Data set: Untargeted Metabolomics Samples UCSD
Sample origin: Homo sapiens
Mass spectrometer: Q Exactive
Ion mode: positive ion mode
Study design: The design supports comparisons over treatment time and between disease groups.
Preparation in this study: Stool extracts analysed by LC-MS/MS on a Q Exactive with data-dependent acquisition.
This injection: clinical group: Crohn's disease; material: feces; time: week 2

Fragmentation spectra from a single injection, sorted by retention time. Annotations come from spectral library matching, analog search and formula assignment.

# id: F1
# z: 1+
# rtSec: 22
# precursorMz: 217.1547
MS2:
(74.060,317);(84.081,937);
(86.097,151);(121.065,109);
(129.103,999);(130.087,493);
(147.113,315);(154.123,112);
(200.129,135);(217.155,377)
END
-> Tentative: Lys-C4:0 (C10H20N2O3, [M+H]+), O=C(O)C(CCCCN)NC(=O)CCC, or a close isomer. Ambiguous: C4:0 N-Acyl Lysine (CCCC(=O)NCCCCC(N)C(=O)O) fits too.
Annotated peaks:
  217.155: C10H21N2O3+ precursor
  200.129: C10H18NO3+ loss of NH3
  154.123: C9H16NO+ loss of CH5NO2
  147.113: C6H15N2O2+ loss of C4H6O
  130.087: C6H12NO2+ loss of C4H9NO
  129.103: C6H13N2O+ loss of C4H8O2
  86.097: C5H12N+
  84.081: C5H10N+
  74.060: C3H8NO+

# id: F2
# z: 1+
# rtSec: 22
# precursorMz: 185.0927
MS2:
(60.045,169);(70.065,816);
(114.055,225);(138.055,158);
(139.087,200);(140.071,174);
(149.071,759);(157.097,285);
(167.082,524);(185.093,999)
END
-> Ion formula C8H13N2O3+; adduct and structure open. Estimated probability 1.00.
Annotated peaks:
  185.093: C8H13N2O3+ precursor
  167.082: C8H11N2O2+ loss of H2O
  157.097: C7H13N2O2+ loss of CO
  149.071: C8H9N2O+ loss of 2 H2O
  140.071: C7H10NO2+ loss of CH3NO
  139.087: C7H11N2O+ loss of CH2O2
  138.055: C7H8NO2+ loss of CH5NO
  114.055: C5H8NO2+ loss of C3H5NO
  70.065: C4H8N+
  60.045: C2H6NO+

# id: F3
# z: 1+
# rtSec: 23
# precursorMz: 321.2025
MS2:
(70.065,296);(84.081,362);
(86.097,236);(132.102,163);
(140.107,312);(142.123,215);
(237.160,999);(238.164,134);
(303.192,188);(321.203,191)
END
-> Ion C14H29N2O6+, likely [M+H]+ of C14H28N2O6; structure open. Estimated probability 0.95.
Chance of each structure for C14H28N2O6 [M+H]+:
  CCC(=O)NCCCCCNCC(=O)C(O)C(O)C(O)CO (in silico): 0.20
  not listed: 0.80
Annotated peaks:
  321.203: C14H29N2O6+ precursor
  303.192: C14H27N2O5+ loss of H2O
  237.160: C13H21N2O2+ loss of CH8O4
  142.123: C8H16NO+
  140.107: C8H14NO+
  132.102: C6H14NO2+
  86.097: C5H12N+
  84.081: C5H10N+
  70.065: C4H8N+

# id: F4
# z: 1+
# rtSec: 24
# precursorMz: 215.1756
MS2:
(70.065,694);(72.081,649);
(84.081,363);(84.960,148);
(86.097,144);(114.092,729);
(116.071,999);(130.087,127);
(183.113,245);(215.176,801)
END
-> Ion formula C11H23N2O2+; adduct and structure open. Estimated probability 1.00.
Annotated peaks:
  215.176: C11H23N2O2+ precursor
  130.087: C6H12NO2+ loss of C5H11N
  116.071: C5H10NO2+ loss of C6H13N
  114.092: C6H12NO+
  86.097: C5H12N+
  84.081: C5H10N+
  72.081: C4H10N+
  70.065: C4H8N+

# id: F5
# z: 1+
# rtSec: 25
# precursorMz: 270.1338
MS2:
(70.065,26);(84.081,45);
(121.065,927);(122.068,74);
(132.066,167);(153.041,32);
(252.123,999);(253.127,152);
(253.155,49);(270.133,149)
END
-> Ion C13H20NO5+, likely [M+H]+ of C13H19NO5; structure open. Estimated probability 0.98.
Annotated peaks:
  270.133: C13H20NO5+ precursor
  252.123: C13H18NO4+ loss of H2O
  132.066: C5H10NO3+
  121.065: C8H9O+
  84.081: C5H10N+

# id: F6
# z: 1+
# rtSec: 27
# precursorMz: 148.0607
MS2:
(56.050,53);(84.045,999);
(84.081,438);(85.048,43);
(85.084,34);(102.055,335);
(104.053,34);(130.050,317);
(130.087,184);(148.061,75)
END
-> Ion formula C5H10NO4+; adduct and structure open. Possibly formed in the source. Estimated probability 1.00.
Annotated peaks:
  148.061: C5H10NO4+ precursor
  130.050: C5H8NO3+ loss of H2O
  102.055: C4H8NO2+ loss of CH2O2
  84.045: C4H6NO+ loss of CH2O2 + H2O
  56.050: C3H6N+ loss of C2H4O4

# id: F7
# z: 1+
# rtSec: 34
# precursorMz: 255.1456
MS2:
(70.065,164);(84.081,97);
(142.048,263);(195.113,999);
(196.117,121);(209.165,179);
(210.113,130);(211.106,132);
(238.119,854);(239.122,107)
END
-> Ion formula C11H19N4O3+; adduct and structure open. Estimated probability 0.96.
Annotated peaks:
  238.119: C11H16N3O3+ loss of NH3
  195.113: C10H15N2O2+ loss of CH4N2O
  84.081: C5H10N+
  70.065: C4H8N+

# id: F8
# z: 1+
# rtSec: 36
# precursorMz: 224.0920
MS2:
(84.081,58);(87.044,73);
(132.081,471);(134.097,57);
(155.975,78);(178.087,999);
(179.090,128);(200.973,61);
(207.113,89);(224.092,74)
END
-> Ion C11H14NO4+, likely [M+H]+ of C11H13NO4; structure open. Estimated probability 0.94.
Annotated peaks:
  224.092: C11H14NO4+ precursor
  178.087: C10H12NO2+ loss of CH2O2
  134.097: C9H12N+ loss of C2H2O4
  132.081: C9H10N+ loss of C2H4O4
  87.044: C4H7O2+
  84.081: C5H10N+

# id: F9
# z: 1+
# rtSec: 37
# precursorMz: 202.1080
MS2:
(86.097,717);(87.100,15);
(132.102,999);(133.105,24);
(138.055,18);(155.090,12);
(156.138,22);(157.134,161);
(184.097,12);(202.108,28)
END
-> Ion C9H16NO4+, likely [M+H]+ of C9H15NO4; structure open. Estimated probability 0.90.
Annotated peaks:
  202.108: C9H16NO4+ precursor
  132.102: C6H14NO2+ loss of C3H2O2
  86.097: C5H12N+

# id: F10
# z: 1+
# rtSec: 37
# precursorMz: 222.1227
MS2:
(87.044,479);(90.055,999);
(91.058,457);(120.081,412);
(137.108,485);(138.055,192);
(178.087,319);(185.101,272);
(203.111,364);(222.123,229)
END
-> Ion formula C11H16N3O2+; adduct and structure open. Estimated probability 0.92.
Annotated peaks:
  222.123: C11H16N3O2+ precursor
  178.087: C10H12NO2+ loss of CH4N2
  138.055: C7H8NO2+ loss of C4H8N2
  137.108: C8H13N2+ loss of C3H3NO2
  120.081: C8H10N+
  90.055: C3H8NO2+
  87.044: C4H7O2+

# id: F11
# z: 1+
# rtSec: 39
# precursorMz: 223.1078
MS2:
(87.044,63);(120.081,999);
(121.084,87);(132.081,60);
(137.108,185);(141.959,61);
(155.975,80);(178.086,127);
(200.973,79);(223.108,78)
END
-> Ion C11H15N2O3+, likely [M+H]+ of C11H14N2O3; structure open. Estimated probability 0.92.
Annotated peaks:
  223.108: C11H15N2O3+ precursor
  178.086: C10H12NO2+ loss of CH3NO
  137.108: C8H13N2+ loss of C3H2O3
  132.081: C9H10N+ loss of C2H5NO3
  120.081: C8H10N+
  87.044: C4H7O2+

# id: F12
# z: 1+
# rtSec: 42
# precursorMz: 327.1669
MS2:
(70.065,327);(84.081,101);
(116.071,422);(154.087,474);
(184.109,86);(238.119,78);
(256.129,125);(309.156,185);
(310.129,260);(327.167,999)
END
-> Ion C14H23N4O5+, likely [M+H]+ of C14H22N4O5; structure open. Estimated probability 0.93.
Chance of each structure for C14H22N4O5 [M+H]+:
  Asn-Pro-Pro, NC(=O)CC(N)C(=O)N1CCCC1C(=O)N1CCCC1C(=O)O: 0.18
  Pro-Asn-Pro, NC(=O)CC(NC(=O)C1CCCN1)C(=O)N1CCCC1C(=O)O: 0.08
  not listed: 0.74
Annotated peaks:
  327.167: C14H23N4O5+ precursor
  309.156: C14H21N4O4+ loss of H2O
  256.129: C11H18N3O4+ loss of C3H5NO
  238.119: C11H16N3O3+ loss of C3H7NO2
  184.109: C8H14N3O2+
  154.087: C8H12NO2+
  116.071: C5H10NO2+
  84.081: C5H10N+
  70.065: C4H8N+

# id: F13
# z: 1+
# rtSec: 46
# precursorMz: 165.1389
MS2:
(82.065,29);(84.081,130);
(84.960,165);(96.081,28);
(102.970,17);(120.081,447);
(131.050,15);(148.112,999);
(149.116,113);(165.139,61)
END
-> Ion formula C10H17N2+; adduct and structure open. Estimated probability 1.00.
Annotated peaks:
  165.139: C10H17N2+ precursor
  148.112: C10H14N+ loss of NH3
  120.081: C8H10N+ loss of C2H7N
  84.081: C5H10N+ loss of C5H7N

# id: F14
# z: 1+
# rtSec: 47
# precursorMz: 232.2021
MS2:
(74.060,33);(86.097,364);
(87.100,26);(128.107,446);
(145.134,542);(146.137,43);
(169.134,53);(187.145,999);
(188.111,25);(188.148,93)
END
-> Ion C11H26N3O2+, likely [M+NH4]+ of C11H22N2O2; structure open. Likely class: Carboxylic acids and derivatives. Estimated probability 0.90.
Annotated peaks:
  187.145: C9H19N2O2+ loss of C2H7N
  169.134: C9H17N2O+ loss of C2H9NO
  145.134: C7H17N2O+ loss of C4H9NO
  128.107: C7H14NO+
  86.097: C5H12N+

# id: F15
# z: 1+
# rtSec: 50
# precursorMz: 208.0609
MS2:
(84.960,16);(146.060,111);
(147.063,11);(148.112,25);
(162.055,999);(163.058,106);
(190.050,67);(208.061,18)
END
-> Ion C10H10NO4+, likely [M+H]+ of C10H9NO4; structure open. Estimated probability 0.90.
Annotated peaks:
  208.061: C10H10NO4+ precursor
  190.050: C10H8NO3+ loss of H2O
  162.055: C9H8NO2+ loss of CH2O2
  146.060: C9H8NO+ loss of CH2O3

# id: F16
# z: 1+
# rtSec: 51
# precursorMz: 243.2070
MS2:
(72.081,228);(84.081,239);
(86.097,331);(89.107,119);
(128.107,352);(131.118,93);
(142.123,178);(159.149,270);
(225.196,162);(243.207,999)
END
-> Ion C13H27N2O2+, likely [M+H]+ of C13H26N2O2; structure open. Estimated probability 0.83.
Chance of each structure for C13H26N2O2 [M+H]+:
  CCCCC(=O)NCCCCCNC(=O)CC (in silico): 0.13
  N1-acetyl-N7-n-hexanoyl cadaverine, CCCCCC(=O)NCCCCCNC(C)=O: 0.05
  CCC(=O)NCCCCCNC(=O)CC(C)C (in silico): 0.03
  not listed: 0.79
Annotated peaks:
  243.207: C13H27N2O2+ precursor
  225.196: C13H25N2O+ loss of H2O
  159.149: C8H19N2O+ loss of C5H8O
  142.123: C8H16NO+
  131.118: C6H15N2O+
  128.107: C7H14NO+
  89.107: C4H13N2+
  86.097: C5H12N+
  84.081: C5H10N+
  72.081: C4H10N+

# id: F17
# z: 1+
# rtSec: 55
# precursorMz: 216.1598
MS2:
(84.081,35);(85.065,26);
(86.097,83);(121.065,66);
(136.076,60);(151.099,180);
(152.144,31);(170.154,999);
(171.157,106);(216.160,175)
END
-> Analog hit: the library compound | CCC(C)C(NCC(C)O)C(=O)O | [M+H]+ | delta +26.0157 | +C2H2. (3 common, 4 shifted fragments) Likely C11H21NO3, observed as [M+H]+. Treat the relationship as a lead only.
Annotated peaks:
  216.160: C11H22NO3+ precursor
  170.154: C10H20NO+ loss of CH2O2
  152.144: C10H18N+ loss of CH2O2 + H2O
  86.097: C5H12N+
  84.081: C5H10N+

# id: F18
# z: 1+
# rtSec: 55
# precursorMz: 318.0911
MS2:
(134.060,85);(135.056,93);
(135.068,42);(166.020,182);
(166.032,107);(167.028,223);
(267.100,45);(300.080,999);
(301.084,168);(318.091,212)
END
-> Ion C15H16N3O3S+, likely [M+H]+ of C15H15N3O3S; structure open. Estimated probability 0.86.
Chance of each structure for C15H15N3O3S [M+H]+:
  Cc1c(CSc2nc3ccc(O)cc3[nH]2)[nH]cc(CO)c1=O (in silico): 0.10
  not listed: 0.90
Annotated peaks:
  318.091: C15H16N3O3S+ precursor
  300.080: C15H14N3O2S+ loss of H2O
  167.028: C7H7N2OS+
  166.032: C8H8NOS+
  166.020: C7H6N2OS+•
  135.056: C7H7N2O+
  134.060: C8H8NO+

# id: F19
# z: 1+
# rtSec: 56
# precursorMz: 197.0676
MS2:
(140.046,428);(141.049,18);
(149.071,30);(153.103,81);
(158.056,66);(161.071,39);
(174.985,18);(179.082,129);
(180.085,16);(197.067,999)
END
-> Ion C7H9N4O3+, likely [M+H]+ of C7H8N4O3; structure open. Estimated probability 0.96.
Chance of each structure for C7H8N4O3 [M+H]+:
  1,7-dimethyluric acid, Cn1c(=O)[nH]c2[nH]c(=O)n(C)c2c1=O: 0.28
  1,9-dimethyluric acid, Cn1c(=O)[nH]c2c([nH]c(=O)n2C)c1=O: 0.04
  1,3-dimethyluric acid, Cn1c(=O)c2[nH]c(=O)[nH]c2n(C)c1=O: 0.04
  not listed: 0.64
Annotated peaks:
  197.067: C7H9N4O3+ precursor
  158.056: C5H8N3O3+ loss of C2HN
  140.046: C5H6N3O2+ loss of C2H3NO

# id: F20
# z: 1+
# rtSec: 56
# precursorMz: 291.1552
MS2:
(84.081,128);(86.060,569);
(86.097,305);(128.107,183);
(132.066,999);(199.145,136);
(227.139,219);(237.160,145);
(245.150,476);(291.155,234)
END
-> Ion C12H23N2O6+, likely [M+H]+ of C12H22N2O6; structure open. Likely class: Carboxylic acids and derivatives. Estimated probability 0.96.
Annotated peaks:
  291.155: C12H23N2O6+ precursor
  245.150: C11H21N2O4+ loss of CH2O2
  227.139: C11H19N2O3+ loss of CH2O2 + H2O
  199.145: C10H19N2O2+ loss of C2H4O4
  132.066: C5H10NO3+
  128.107: C7H14NO+
  86.097: C5H12N+
  86.060: C4H8NO+
  84.081: C5H10N+

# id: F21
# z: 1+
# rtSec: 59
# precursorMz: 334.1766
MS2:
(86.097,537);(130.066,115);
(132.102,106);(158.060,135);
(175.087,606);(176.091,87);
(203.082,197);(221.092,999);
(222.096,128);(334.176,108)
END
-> Ion C17H24N3O4+, likely [M+H]+ of C17H23N3O4; structure open. Estimated probability 0.95.
Chance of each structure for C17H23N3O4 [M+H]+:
  CC(C)CC(N)C(=O)NC(CC1C(=O)Nc2ccccc21)C(=O)O (in silico): 0.11
  not listed: 0.89
Annotated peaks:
  334.176: C17H24N3O4+ precursor
  221.092: C11H13N2O3+
  203.082: C11H11N2O2+
  175.087: C10H11N2O+
  158.060: C10H8NO+
  132.102: C6H14NO2+
  130.066: C9H8N+
  86.097: C5H12N+

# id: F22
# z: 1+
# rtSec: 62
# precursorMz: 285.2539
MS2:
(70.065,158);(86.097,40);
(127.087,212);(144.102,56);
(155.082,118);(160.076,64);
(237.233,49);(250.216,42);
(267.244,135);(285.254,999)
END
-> Ion formula probably C16H33N2O2+. Estimated probability 0.84.
Annotated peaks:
  285.254: C16H33N2O2+ precursor
  267.244: C16H31N2O+ loss of H2O
  250.216: C16H28NO+ loss of H2O + NH3
  237.233: C15H29N2+ loss of CH4O2
  144.102: C7H14NO2+
  127.087: C6H11N2O+
  86.097: C5H12N+
  70.065: C4H8N+

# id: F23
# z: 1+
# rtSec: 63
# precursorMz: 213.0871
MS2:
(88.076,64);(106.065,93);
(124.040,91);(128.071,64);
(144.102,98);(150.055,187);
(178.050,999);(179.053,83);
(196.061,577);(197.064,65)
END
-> Ion formula C9H13N2O4+; adduct and structure open. Estimated probability 1.00.
Annotated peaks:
  196.061: C9H10NO4+ loss of NH3
  178.050: C9H8NO3+ loss of H2O + NH3
  150.055: C8H8NO2+ loss of CH5NO2
  128.071: C6H10NO2+ loss of C3H3NO2
  124.040: C6H6NO2+ loss of C3H7NO2
  106.065: C7H8N+
  88.076: C4H10NO+

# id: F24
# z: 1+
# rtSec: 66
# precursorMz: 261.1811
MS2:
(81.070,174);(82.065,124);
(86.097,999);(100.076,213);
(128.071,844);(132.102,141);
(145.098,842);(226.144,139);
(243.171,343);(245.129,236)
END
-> Ion C12H25N2O4+, likely [M+H]+ of C12H24N2O4; structure open. Likely class: Carboxylic acids and derivatives. Estimated probability 0.83.
Annotated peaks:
  243.171: C12H23N2O3+ loss of H2O
  226.144: C12H20NO3+ loss of H2O + NH3
  145.098: C6H13N2O2+
  132.102: C6H14NO2+
  128.071: C6H10NO2+
  100.076: C5H10NO+
  86.097: C5H12N+
  82.065: C5H8N+
  81.070: C6H9+

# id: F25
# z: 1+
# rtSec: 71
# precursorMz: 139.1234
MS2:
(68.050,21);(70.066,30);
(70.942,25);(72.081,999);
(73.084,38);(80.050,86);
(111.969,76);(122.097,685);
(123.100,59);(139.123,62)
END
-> Ion C8H15N2+, likely [M+H]+ of C8H14N2; structure open. Estimated probability 0.91.
Chance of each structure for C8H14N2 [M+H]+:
  4-pyrrol-1-ylbutan-1-amine, NCCCCn1cccc1: 0.41
  not listed: 0.59
Annotated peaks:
  139.123: C8H15N2+ precursor
  122.097: C8H12N+ loss of NH3
  80.050: C5H6N+ loss of C3H9N
  72.081: C4H10N+ loss of C4H5N

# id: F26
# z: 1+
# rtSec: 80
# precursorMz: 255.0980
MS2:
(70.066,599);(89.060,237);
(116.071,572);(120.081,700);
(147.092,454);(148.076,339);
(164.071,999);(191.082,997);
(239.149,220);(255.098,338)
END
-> Ion formula C11H15N2O5+; adduct and structure open. Estimated probability 0.99.
Annotated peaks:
  255.098: C11H15N2O5+ precursor
  191.082: C10H11N2O2+ loss of CH2O2 + H2O
  164.071: C9H10NO2+ loss of C2H5NO3
  148.076: C9H10NO+
  147.092: C9H11N2+
  120.081: C8H10N+
  116.071: C5H10NO2+
  89.060: C4H9O2+
  70.066: C4H8N+

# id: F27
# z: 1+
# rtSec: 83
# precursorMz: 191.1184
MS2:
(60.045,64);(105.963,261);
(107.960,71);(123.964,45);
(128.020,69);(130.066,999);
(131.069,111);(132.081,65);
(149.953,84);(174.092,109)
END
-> Ion formula C11H15N2O+; adduct and structure open. This ion alone may not settle the call. Estimated probability 0.93.
Annotated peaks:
  174.092: C11H12NO+ loss of NH3
  132.081: C9H10N+ loss of C2H5NO
  130.066: C9H8N+ loss of C2H7NO
  60.045: C2H6NO+

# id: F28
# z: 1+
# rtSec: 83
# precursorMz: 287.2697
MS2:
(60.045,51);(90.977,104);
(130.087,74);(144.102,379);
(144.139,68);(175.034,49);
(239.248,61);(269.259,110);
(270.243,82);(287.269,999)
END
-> Ion formula C16H35N2O2+; adduct and structure open. Estimated probability 0.98.
Annotated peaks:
  287.269: C16H35N2O2+ precursor
  270.243: C16H32NO2+ loss of NH3
  269.259: C16H33N2O+ loss of H2O
  239.248: C15H31N2+ loss of CH4O2
  144.139: C8H18NO+
  144.102: C7H14NO2+
  130.087: C6H12NO2+
  60.045: C2H6NO+

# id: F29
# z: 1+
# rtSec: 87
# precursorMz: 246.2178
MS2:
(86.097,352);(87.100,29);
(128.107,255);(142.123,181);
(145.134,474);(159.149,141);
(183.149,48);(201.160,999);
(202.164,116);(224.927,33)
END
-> Ion formula C12H28N3O2+; adduct and structure open. Estimated probability 1.00.
Annotated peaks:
  201.160: C10H21N2O2+ loss of C2H7N
  183.149: C10H19N2O+ loss of C2H9NO
  159.149: C8H19N2O+ loss of C4H9NO
  145.134: C7H17N2O+
  142.123: C8H16NO+
  128.107: C7H14NO+
  86.097: C5H12N+

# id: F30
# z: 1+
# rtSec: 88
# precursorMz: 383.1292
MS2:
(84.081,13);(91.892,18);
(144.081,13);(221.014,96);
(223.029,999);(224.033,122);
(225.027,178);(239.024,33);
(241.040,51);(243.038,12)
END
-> Unassigned.

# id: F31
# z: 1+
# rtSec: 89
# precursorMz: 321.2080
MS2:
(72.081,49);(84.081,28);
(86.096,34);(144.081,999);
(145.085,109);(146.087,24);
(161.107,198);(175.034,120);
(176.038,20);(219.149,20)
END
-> Ion formula C20H25N4+; adduct and structure open. Estimated probability 1.00.
Chance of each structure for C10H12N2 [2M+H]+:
  Tryptamine, NCCc1c[nH]c2ccccc12: 0.30
  not listed: 0.70
Annotated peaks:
  161.107: C10H13N2+
  144.081: C10H10N+
  72.081: C4H10N+

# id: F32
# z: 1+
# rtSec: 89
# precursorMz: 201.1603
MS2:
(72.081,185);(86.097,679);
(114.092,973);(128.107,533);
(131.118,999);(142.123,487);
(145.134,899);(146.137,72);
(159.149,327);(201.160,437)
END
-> Ion formula C10H21N2O2+; adduct and structure open. Estimated probability 0.99.
Annotated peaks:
  201.160: C10H21N2O2+ precursor
  159.149: C8H19N2O+ loss of C2H2O
  145.134: C7H17N2O+ loss of C3H4O
  142.123: C8H16NO+ loss of C2H5NO
  131.118: C6H15N2O+ loss of C4H6O
  128.107: C7H14NO+ loss of C3H7NO
  114.092: C6H12NO+ loss of C4H9NO
  86.097: C5H12N+
  72.081: C4H10N+

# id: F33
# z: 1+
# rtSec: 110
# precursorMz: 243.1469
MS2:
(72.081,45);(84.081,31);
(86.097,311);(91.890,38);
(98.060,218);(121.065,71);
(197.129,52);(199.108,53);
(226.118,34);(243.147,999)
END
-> Ion C13H20N2NaO+, likely [M+Na]+ of C13H20N2O; structure open. This ion alone may not settle the call. Estimated probability 0.92.
Annotated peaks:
  243.147: C13H20N2NaO+ precursor
  121.065: C8H9O+
  98.060: C5H8NO+
  86.097: C5H12N+
  84.081: C5H10N+
  72.081: C4H10N+

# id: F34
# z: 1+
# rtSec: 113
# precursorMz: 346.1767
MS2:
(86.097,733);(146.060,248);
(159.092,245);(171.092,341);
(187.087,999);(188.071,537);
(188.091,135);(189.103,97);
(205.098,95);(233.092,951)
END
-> Ion C18H24N3O4+, likely [M+H]+ of C18H23N3O4; structure open. Likely class: Carboxylic acids and derivatives. Estimated probability 0.87.
Annotated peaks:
  233.092: C12H13N2O3+
  205.098: C11H13N2O2+
  189.103: C11H13N2O+
  188.071: C11H10NO2+
  187.087: C11H11N2O+
  171.092: C11H11N2+
  159.092: C10H11N2+
  146.060: C9H8NO+
  86.097: C5H12N+

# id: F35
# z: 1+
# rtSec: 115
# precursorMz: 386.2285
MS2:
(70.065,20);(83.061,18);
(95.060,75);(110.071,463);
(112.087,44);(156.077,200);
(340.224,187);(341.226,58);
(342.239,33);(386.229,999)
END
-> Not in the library, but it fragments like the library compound (CCC(C)C(C)NC(Cc1cnc[nH]1)C(=O)O) offset by +146.0579 = +C6H10O4. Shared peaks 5, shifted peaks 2. So [M+H]+ of C18H31N3O6. Treat the relationship as a lead only.
Annotated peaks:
  386.229: C18H32N3O6+ precursor
  342.239: C17H32N3O4+ loss of CO2
  340.224: C17H30N3O4+ loss of CH2O2
  156.077: C6H10N3O2+
  112.087: C5H10N3+
  110.071: C5H8N3+
  95.060: C5H7N2+
  83.061: C4H7N2+

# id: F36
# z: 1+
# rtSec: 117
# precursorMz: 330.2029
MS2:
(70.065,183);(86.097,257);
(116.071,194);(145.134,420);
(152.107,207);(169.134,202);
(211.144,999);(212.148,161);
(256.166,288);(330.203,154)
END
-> Ion formula probably C15H28N3O5+. Estimated probability 0.89.
Chance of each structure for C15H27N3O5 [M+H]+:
  Ile-Thr-Pro, CCC(C)C(N)C(=O)NC(C(=O)N1CCCC1C(=O)O)C(C)O: 0.12
  Leu-Thr-Pro, CC(C)CC(N)C(=O)NC(C(=O)N1CCCC1C(=O)O)C(C)O: 0.08
  Leu-Pro-Thr, CC(C)CC(N)C(=O)N1CCCC1C(=O)NC(C(=O)O)C(C)O: 0.05
  not listed: 0.75
Annotated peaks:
  330.203: C15H28N3O5+ precursor
  256.166: C12H22N3O3+ loss of C3H6O2
  211.144: C11H19N2O2+
  169.134: C9H17N2O+
  152.107: C9H14NO+
  145.134: C7H17N2O+
  116.071: C5H10NO2+
  86.097: C5H12N+
  70.065: C4H8N+

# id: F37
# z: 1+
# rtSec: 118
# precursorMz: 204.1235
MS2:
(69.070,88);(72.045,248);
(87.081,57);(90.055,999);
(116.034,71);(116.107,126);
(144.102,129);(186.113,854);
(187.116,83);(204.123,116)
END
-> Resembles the [M+H]+ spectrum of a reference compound (CCCCC(=O)NCCC(=O)O, m/z 174.1125); the precursor differs by +CH2O. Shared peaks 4, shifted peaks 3. Formula C9H17NO4, [M+H]+. The link is tentative.
Annotated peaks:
  204.123: C9H18NO4+ precursor
  186.113: C9H16NO3+ loss of H2O
  144.102: C7H14NO2+ loss of C2H4O2
  90.055: C3H8NO2+
  87.081: C5H11O+
  72.045: C3H6NO+

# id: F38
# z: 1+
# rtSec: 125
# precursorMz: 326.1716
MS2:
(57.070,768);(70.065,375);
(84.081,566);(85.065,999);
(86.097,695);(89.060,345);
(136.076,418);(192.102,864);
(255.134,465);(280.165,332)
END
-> Ion formula probably C15H24N3O5+. Estimated probability 0.80.
Annotated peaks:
  280.165: C14H22N3O3+ loss of CH2O2
  255.134: C12H19N2O4+ loss of C3H5NO
  192.102: C11H14NO2+
  136.076: C8H10NO+
  89.060: C4H9O2+
  86.097: C5H12N+
  85.065: C5H9O+
  84.081: C5H10N+
  70.065: C4H8N+
  57.070: C4H9+
